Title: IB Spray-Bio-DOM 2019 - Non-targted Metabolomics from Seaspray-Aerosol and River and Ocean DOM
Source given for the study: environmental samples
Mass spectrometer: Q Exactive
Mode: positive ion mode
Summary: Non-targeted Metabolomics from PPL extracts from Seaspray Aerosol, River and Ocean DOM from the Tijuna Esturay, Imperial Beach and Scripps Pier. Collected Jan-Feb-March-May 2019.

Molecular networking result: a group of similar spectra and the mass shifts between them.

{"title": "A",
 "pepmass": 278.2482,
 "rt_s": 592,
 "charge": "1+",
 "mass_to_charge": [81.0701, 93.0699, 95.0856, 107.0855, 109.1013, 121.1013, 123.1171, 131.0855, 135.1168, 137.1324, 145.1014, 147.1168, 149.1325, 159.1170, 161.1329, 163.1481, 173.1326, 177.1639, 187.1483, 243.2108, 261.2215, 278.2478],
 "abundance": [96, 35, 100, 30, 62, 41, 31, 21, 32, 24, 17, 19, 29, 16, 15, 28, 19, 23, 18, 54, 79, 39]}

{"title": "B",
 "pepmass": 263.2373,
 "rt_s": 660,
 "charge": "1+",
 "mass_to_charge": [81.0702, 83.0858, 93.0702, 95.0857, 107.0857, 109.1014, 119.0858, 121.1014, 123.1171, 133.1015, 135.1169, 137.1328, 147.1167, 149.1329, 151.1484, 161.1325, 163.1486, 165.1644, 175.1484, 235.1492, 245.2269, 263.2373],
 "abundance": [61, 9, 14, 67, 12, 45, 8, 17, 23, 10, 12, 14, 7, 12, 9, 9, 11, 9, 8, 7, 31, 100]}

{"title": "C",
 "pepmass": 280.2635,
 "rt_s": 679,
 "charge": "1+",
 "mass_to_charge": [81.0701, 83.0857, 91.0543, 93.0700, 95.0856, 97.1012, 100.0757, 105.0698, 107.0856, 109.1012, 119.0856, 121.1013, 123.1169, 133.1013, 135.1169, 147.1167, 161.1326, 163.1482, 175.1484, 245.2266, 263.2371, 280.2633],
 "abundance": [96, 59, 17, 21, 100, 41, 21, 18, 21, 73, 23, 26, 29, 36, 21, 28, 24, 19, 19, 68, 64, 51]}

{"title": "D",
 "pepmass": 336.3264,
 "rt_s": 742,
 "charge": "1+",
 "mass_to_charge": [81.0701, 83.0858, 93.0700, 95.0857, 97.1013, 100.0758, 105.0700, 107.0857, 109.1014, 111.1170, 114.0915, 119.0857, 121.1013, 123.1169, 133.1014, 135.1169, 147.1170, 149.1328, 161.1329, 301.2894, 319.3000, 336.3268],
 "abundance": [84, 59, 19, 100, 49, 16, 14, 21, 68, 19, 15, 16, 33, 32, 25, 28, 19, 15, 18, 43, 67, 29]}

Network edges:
C to D: +56.0630, +C4H8
A to C: +2.0153, +H2
B to C: +17.0262, +H3N

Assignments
D: Likely formula C22H41NO ([M+H]+, ion C22H42NO+).
C: Composition C18H34NO+; not identified further.
A: Composition C18H32NO+; not identified further.
B: Composition C18H31O+; not identified further. (p = 0.99)
